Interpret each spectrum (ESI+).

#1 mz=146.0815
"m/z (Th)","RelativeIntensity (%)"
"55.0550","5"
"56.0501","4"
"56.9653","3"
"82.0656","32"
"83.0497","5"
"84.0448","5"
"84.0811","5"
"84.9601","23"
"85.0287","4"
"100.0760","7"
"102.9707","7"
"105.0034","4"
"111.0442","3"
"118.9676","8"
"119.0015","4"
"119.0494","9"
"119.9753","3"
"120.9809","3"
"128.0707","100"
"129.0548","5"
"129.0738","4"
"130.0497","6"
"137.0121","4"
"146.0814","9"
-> Likely formula C6H11NO3 ([M+H]+, ion C6H12NO3+). Confidence 0.93. Retention time: 1.3 min.
Fragment ions: 146.0814 = C6H12NO3+ (precursor) | 130.0497 = C5H8NO3+ (CH4 lost) | 129.0548 = C6H9O3+ (NH3 lost) | 128.0707 = C6H10NO2+ (H2O lost) | 100.0760 = C5H10NO+ (CH2O2 lost) | 84.0811 = C5H10N+ (CH2O3 lost) | 84.0448 = C4H6NO+ (C2H6O2 lost) | 83.0497 = C5H7O+ (CH5NO2 lost) | 82.0656 = C5H8N+ (CH2O2 + H2O lost) | 56.0501 = C3H6N+ (C3H6O3 lost) | 55.0550 = C4H7+ (C2H5NO3 lost)

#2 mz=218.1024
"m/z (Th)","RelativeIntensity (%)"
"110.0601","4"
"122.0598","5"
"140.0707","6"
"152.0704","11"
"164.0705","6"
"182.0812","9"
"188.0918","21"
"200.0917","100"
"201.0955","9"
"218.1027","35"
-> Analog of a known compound (CCCNC(C=O)C(O)C(O)C(O)CO); mass difference -4.0313, -H4. (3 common, 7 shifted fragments) That gives C9H15NO5 ([M+H]+). Treat the relationship as a lead only. Retention time: 1.4 min.
Fragment ions: 218.1027 = C9H16NO5+ (precursor) | 200.0917 = C9H14NO4+ (H2O lost) | 182.0812 = C9H12NO3+ (2 H2O lost) | 164.0705 = C9H10NO2+ (3 H2O lost) | 152.0704 = C8H10NO2+ (CH6O3 lost) | 140.0707 = C7H10NO2+ (C2H6O3 lost) | 122.0598 = C7H8NO+ (C2H8O4 lost) | 110.0601 = C6H8NO+

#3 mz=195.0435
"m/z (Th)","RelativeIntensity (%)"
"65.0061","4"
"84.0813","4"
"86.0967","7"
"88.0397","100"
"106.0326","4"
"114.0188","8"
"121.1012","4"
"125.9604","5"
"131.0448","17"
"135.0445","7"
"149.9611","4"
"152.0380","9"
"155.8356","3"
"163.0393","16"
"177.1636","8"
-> Likely formula C5H10N2O4S ([M+H]+, ion C5H11N2O4S+). Confidence 0.99. Retention time: 1.6 min.
Fragment ions: 152.0380 = C4H10NO3S+ (HNCO lost) | 131.0448 = C4H7N2O3+ (CH4OS lost) | 114.0188 = C4H4NO3+ (CH7NOS lost) | 106.0326 = C3H8NOS+ (C2H3NO3 lost) | 88.0397 = C3H6NO2+
Chance of each structure for C5H10N2O4S [M+H]+: C[S+]([O-])CC(NC(N)=O)C(=O)O (in silico), p=23% | something else, p=77%

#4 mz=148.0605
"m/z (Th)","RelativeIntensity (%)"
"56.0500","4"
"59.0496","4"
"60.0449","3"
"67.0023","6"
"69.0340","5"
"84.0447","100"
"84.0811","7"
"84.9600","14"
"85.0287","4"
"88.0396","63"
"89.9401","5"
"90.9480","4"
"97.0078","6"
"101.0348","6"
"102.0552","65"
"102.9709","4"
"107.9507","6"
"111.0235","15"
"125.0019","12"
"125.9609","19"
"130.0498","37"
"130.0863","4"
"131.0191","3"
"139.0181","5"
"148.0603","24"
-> Ion formula C5H10NO4+; adduct and structure open. Confidence 1.00. Retention time: 1.4 min.
Fragment ions: 148.0603 = C5H10NO4+ (precursor) | 130.0498 = C5H8NO3+ (H2O lost) | 102.0552 = C4H8NO2+ (CH2O2 lost) | 88.0396 = C3H6NO2+ (C2H4O2 lost) | 85.0287 = C4H5O2+ (CH5NO2 lost) | 84.0447 = C4H6NO+ (CH2O2 + H2O lost) | 69.0340 = C4H5O+ (CH5NO3 lost) | 67.0023 = H3O4+ (C5H7N lost) | 59.0496 = C3H7O+ (C2H3NO3 lost) | 56.0500 = C3H6N+ (C2H4O4 lost)

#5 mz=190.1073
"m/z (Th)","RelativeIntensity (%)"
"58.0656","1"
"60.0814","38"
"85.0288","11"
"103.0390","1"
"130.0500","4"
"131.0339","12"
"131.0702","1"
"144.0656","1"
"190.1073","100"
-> Ion formula C8H16NO4+; adduct and structure open. Confidence 1.00. Retention time: 1.3 min.
Fragment ions: 190.1073 = C8H16NO4+ (precursor) | 131.0339 = C5H7O4+ (C3H9N lost) | 130.0500 = C5H8NO3+ (C3H8O lost) | 85.0288 = C4H5O2+ | 60.0814 = C3H10N+

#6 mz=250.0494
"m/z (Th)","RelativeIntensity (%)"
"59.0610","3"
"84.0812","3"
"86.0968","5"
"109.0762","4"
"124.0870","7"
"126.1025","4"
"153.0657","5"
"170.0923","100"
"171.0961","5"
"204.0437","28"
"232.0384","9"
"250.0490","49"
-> Likely formula C7H11N3O5S ([M+H]+, ion C7H12N3O5S+). Confidence 0.99. Retention time: 1.3 min.
Fragment ions: 250.0490 = C7H12N3O5S+ (precursor) | 232.0384 = C7H10N3O4S+ (H2O lost) | 204.0437 = C6H10N3O3S+ (CH2O2 lost) | 170.0923 = C7H12N3O2+ (SO3 lost) | 153.0657 = C7H9N2O2+ (H3NO3S lost) | 126.1025 = C6H12N3+ | 124.0870 = C6H10N3+ | 109.0762 = C6H9N2+ | 86.0968 = C5H12N+
Chance of each structure for C7H11N3O5S [M+H]+: Cn1cnc(CC(NS(=O)(=O)O)C(=O)O)c1 (in silico), p=16% | Cn1cncc1CC(NS(=O)(=O)O)C(=O)O (in silico), p=5% | something else, p=79%

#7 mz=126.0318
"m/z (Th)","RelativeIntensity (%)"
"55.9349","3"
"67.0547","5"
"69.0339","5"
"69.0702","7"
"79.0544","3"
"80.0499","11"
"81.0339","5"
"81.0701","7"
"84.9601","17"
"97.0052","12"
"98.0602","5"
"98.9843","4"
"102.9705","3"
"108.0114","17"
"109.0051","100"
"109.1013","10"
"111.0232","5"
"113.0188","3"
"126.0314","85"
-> Ion formula C2H9NO3P+; adduct and structure open. Confidence 1.00. Retention time: 1.4 min.
Fragment ions: 126.0314 = C2H9NO3P+ (precursor) | 109.0051 = C2H6O3P+ (NH3 lost) | 97.0052 = CH6O3P+ (CH3N lost)

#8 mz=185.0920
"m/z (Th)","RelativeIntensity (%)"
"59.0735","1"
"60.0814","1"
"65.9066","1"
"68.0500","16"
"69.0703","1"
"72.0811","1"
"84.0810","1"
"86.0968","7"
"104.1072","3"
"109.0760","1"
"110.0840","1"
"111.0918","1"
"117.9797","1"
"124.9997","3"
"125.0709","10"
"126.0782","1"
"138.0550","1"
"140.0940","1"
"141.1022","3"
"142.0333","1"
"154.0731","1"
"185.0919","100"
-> Ion formula C8H13N2O3+; adduct and structure open. Confidence 0.99. Retention time: 1.3 min.
Fragment ions: 185.0919 = C8H13N2O3+ (precursor) | 141.1022 = C7H13N2O+ (CO2 lost) | 138.0550 = C7H8NO2+ (CH5NO lost) | 125.0709 = C6H9N2O+ (C2H4O2 lost) | 111.0918 = C6H11N2+ (C2H2O3 lost) | 109.0760 = C6H9N2+ (C2H4O3 lost) | 86.0968 = C5H12N+ (C3HNO3 lost) | 72.0811 = C4H10N+ | 68.0500 = C4H6N+ | 60.0814 = C3H10N+
Chance of each structure for C8H12N2O3 [M+H]+: COC(C(=O)[O-])c1cn(C)c[n+]1C, p=27% | something else, p=73%

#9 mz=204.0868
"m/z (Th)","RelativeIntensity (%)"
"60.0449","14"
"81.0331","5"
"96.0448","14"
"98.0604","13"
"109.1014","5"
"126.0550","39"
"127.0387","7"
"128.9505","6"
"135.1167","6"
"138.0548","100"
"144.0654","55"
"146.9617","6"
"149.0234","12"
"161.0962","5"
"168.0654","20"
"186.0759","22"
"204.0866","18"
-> Ion formula C8H14NO5+; adduct and structure open. Confidence 1.00. Retention time: 1.9 min.
Fragment ions: 204.0866 = C8H14NO5+ (precursor) | 186.0759 = C8H12NO4+ (H2O lost) | 168.0654 = C8H10NO3+ (2 H2O lost) | 144.0654 = C6H10NO3+ (C2H4O2 lost) | 138.0548 = C7H8NO2+ (CH6O3 lost) | 127.0387 = C6H7O3+ (C2H7NO2 lost) | 126.0550 = C6H8NO2+ (C2H6O3 lost) | 98.0604 = C5H8NO+ | 96.0448 = C5H6NO+ | 81.0331 = C5H5O+ | 60.0449 = C2H6NO+

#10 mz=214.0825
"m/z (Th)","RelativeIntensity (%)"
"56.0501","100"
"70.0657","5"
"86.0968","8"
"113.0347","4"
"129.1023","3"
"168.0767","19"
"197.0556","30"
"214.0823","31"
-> Likely formula C8H11N3O4 ([M+H]+, ion C8H12N3O4+). Likely class: Carboxylic acids and derivatives. Confidence 0.99. Retention time: 1.3 min.
Fragment ions: 214.0823 = C8H12N3O4+ (precursor) | 197.0556 = C8H9N2O4+ (NH3 lost) | 168.0767 = C7H10N3O2+ (CH2O2 lost) | 86.0968 = C5H12N+ | 70.0657 = C4H8N+ | 56.0501 = C3H6N+

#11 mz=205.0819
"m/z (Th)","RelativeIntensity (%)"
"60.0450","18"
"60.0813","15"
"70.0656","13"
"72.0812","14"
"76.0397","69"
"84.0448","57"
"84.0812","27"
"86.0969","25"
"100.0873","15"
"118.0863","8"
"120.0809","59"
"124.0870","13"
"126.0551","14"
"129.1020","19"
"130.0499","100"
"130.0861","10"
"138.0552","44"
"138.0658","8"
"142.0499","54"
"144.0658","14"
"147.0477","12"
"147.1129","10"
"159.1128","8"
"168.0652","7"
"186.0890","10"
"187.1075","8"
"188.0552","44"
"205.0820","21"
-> Likely formula C7H12N2O5 ([M+H]+, ion C7H13N2O5+). Likely class: Carboxylic acids and derivatives. Confidence 0.94. Retention time: 1.3 min.
Fragment ions: 205.0820 = C7H13N2O5+ (precursor) | 188.0552 = C7H10NO5+ (NH3 lost) | 144.0658 = C6H10NO3+ (CH3NO2 lost) | 142.0499 = C6H8NO3+ (CH5NO2 lost) | 130.0861 = C6H12NO2+ (CHNO3 lost) | 130.0499 = C5H8NO3+ (C2H5NO2 lost) | 126.0551 = C6H8NO2+ (CH5NO3 lost) | 118.0863 = C5H12NO2+ (C2HNO3 lost) | 86.0969 = C5H12N+ | 84.0812 = C5H10N+ | 84.0448 = C4H6NO+ | 76.0397 = C2H6NO2+ | 72.0812 = C4H10N+ | 70.0656 = C4H8N+ | 60.0813 = C3H10N+ | 60.0450 = C2H6NO+
Chance of each structure for C7H12N2O5 [M+H]+: Glutamylglycine, NC(CCC(=O)NCC(=O)O)C(=O)O, p=21% | something else, p=79%

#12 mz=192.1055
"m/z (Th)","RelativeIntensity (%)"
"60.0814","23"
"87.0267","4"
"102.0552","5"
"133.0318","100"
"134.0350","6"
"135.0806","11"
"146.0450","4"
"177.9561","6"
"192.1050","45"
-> Ion formula C8H18NO2S+; adduct and structure open. Confidence 0.97. Retention time: 1.7 min.
Fragment ions: 192.1050 = C8H18NO2S+ (precursor) | 133.0318 = C5H9O2S+ (C3H9N lost) | 102.0552 = C4H8NO2+ (C4H10S lost) | 87.0267 = C4H7S+ | 60.0814 = C3H10N+
Chance of each structure for C8H18NO2S [M]+: [(1S)-1-carboxy-3-methylsulfanylpropyl]-trimethylazanium, CSCCC(C(=O)O)[N+](C)(C)C, p=48% | something else, p=52%

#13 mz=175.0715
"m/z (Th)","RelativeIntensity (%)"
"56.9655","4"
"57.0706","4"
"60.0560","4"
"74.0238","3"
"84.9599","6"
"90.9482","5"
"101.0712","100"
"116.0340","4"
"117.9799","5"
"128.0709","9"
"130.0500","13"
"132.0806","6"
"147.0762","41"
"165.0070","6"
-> Ion formula C6H11N2O4+; adduct and structure open. Likely class: Carboxylic acids and derivatives. Confidence 0.98. Retention time: 1.8 min.
Fragment ions: 147.0762 = C5H11N2O3+ (CO lost) | 130.0500 = C5H8NO3+ (CH3NO lost) | 116.0340 = C4H6NO3+ (C2H5NO lost) | 101.0712 = C4H9N2O+ (C2H2O3 lost)
Chance of each structure for C6H10N2O4 [M+H]+: 2,3-dihydroxypiperazine-1,4-dicarbaldehyde, O=CN1CCN(C=O)C(O)C1O, p=5% | 2-[(2-formamidoacetyl)amino]propanoic acid, CC(NC(=O)CNC=O)C(=O)O (in silico), p=5% | something else, p=90%

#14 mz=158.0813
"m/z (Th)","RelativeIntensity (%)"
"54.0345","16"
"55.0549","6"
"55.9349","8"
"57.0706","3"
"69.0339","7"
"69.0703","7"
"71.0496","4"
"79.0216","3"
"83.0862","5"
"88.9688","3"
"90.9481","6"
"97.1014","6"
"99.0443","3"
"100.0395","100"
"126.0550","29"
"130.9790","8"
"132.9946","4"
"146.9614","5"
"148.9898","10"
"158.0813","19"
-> Ion formula C7H12NO3+; adduct and structure open. Confidence 0.99. Retention time: 1.4 min.
Fragment ions: 158.0813 = C7H12NO3+ (precursor) | 126.0550 = C6H8NO2+ (CH4O lost) | 100.0395 = C4H6NO2+ (C3H6O lost) | 83.0862 = C6H11+ (CHNO3 lost) | 71.0496 = C4H7O+ (C3H5NO2 lost) | 69.0703 = C5H9+ (C2H3NO3 lost) | 69.0339 = C4H5O+ (C3H7NO2 lost) | 55.0549 = C4H7+ | 54.0345 = C3H4N+
Chance of each structure for C7H11NO3 [M+H]+: COCCOC(=O)CCC#N (in silico), p=7% | 1-(1-methoxyethyl)pyrrole-2,5-diol, COC(C)n1c(O)ccc1O, p=3% | something else, p=90%

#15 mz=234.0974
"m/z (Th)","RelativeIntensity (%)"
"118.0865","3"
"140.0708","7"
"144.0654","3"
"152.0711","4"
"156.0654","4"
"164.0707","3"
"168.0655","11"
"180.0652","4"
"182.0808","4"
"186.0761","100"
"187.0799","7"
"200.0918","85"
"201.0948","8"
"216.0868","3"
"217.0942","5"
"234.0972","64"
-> Likely formula C9H15NO6 ([M+H]+, ion C9H16NO6+). Confidence 0.76. Retention time: 1.7 min.
Fragment ions: 234.0972 = C9H16NO6+ (precursor) | 186.0761 = C8H12NO4+ (CH4O2 lost) | 168.0655 = C8H10NO3+ (CH6O3 lost) | 140.0708 = C7H10NO2+ (C2H6O4 lost)

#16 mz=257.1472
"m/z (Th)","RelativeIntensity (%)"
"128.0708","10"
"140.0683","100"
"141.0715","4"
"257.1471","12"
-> Ion formula C10H22N2NaO4+; adduct and structure open. Confidence 0.97. Retention time: 1.5 min.
Fragment ions: 257.1471 = C10H22N2NaO4+ (precursor) | 140.0683 = C5H11NNaO2+ | 128.0708 = C6H10NO2+

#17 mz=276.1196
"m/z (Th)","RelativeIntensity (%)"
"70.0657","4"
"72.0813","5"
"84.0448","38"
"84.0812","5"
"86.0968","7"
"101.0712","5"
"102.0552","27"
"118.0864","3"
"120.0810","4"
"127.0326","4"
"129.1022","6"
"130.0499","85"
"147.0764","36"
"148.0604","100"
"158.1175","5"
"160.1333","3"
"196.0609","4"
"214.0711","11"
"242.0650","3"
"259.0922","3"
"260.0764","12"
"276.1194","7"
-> Ion formula C10H18N3O6+; adduct and structure open. Confidence 1.00. Retention time: 1.3 min.
Fragment ions: 276.1194 = C10H18N3O6+ (precursor) | 214.0711 = C9H12NO5+ (CH6N2O lost) | 196.0609 = C9H10NO4+ (CH8N2O2 lost) | 158.1175 = C8H16NO2+ | 148.0604 = C5H10NO4+ | 147.0764 = C5H11N2O3+ | 130.0499 = C5H8NO3+ | 129.1022 = C6H13N2O+ | 120.0810 = C8H10N+ | 102.0552 = C4H8NO2+ | 101.0712 = C4H9N2O+ | 86.0968 = C5H12N+ | 84.0812 = C5H10N+ | 84.0448 = C4H6NO+ | 72.0813 = C4H10N+

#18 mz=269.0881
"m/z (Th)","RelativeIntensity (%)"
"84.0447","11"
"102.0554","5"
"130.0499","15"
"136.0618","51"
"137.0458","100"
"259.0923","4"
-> Likely formula C10H12N4O5 ([M+H]+, ion C10H13N4O5+). Confidence 0.99. Retention time: 1.6 min.
Fragment ions: 137.0458 = C5H5N4O+ | 136.0618 = C4H10NO4+ | 130.0499 = C5H8NO3+ | 102.0554 = C4H8NO2+ | 84.0447 = C4H6NO+
Chance of each structure for C10H12N4O5 [M+H]+: Inosine, O=c1nc[nH]c2c1ncn2C1OC(CO)C(O)C1O, p=30% | Allopurinol riboside, OCC1OC(n2ncc3c(O)ncnc32)C(O)C1O, p=19% | something else, p=51%

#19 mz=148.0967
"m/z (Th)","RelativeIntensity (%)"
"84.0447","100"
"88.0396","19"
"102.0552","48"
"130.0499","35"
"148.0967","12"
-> Ion formula C6H14NO3+; adduct and structure open. Confidence 1.00. Retention time: 1.2 min.
Fragment ions: 148.0967 = C6H14NO3+ (precursor) | 102.0552 = C4H8NO2+ (C2H6O lost) | 88.0396 = C3H6NO2+ (C3H8O lost) | 84.0447 = C4H6NO+ (C2H8O2 lost)

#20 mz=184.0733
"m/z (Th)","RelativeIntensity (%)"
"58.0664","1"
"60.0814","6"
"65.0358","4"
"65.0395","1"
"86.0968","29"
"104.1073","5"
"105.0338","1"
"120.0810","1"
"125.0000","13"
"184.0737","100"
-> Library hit: Phosphocholine; C5H15NO4P; [M]+; C[N+](C)(C)CCOP(=O)(O)O. Retention time: 1.2 min.
Fragment ions: 184.0737 = C5H15NO4P+ (precursor) | 125.0000 = C2H6O4P+ (C3H9N lost) | 104.1073 = C5H14NO+ choline | 86.0968 = C5H12N+ (H3PO4 lost) | 60.0814 = C3H10N+ protonated trimethylamine

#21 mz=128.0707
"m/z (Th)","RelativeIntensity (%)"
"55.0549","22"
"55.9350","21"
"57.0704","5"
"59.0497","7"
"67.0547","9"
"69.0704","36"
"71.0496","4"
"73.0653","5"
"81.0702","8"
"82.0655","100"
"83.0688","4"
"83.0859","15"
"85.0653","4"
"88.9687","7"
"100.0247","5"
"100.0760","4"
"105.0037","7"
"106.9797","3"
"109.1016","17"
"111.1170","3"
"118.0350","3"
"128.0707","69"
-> Ion formula C6H10NO2+; adduct and structure open. Likely class: Carboxylic acids and derivatives. Confidence 0.99. Retention time: 1.6 min.
Fragment ions: 128.0707 = C6H10NO2+ (precursor) | 100.0760 = C5H10NO+ (CO lost) | 82.0655 = C5H8N+ (CH2O2 lost) | 73.0653 = C4H9O+ (C2HNO lost) | 69.0704 = C5H9+ (CHNO2 lost) | 67.0547 = C5H7+ (CH3NO2 lost) | 59.0497 = C3H7O+ (C3H3NO lost) | 57.0704 = C4H9+ (C2HNO2 lost) | 55.0549 = C4H7+ (C2H3NO2 lost)
Chance of each structure for C6H9NO2 [M+H]+: 2,3,4,5-tetrahydropyridine-2-carboxylic acid, O=C(O)C1CCCC=N1, p=14% | 4-methyl-2,3-dihydro-1H-pyrrole-2-carboxylic acid, CC1=CNC(C(=O)O)C1, p=13% | something else, p=73%

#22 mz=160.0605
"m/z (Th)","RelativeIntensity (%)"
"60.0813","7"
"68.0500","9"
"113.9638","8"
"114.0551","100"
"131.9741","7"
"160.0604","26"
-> Likely formula C6H9NO4 ([M+H]+, ion C6H10NO4+). Confidence 0.95. Retention time: 1.4 min.
Fragment ions: 160.0604 = C6H10NO4+ (precursor) | 114.0551 = C5H8NO2+ (CH2O2 lost) | 68.0500 = C4H6N+ (C2H4O4 lost) | 60.0813 = C3H10N+ (C3O4 lost)
Chance of each structure for C6H9NO4 [M+H]+: O=C(O)C1CCC(C(=O)O)N1, p=35% | CC1(C(=O)O)CC(C(=O)O)N1 (in silico), p=7% | something else, p=58%

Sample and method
Species: Pavona decussata
Instrument: ThermoTM Q-ExactiveTM mass spectrometer
Preparation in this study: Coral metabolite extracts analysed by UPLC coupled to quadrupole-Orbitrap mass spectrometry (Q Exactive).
Run details: material: coral
Project: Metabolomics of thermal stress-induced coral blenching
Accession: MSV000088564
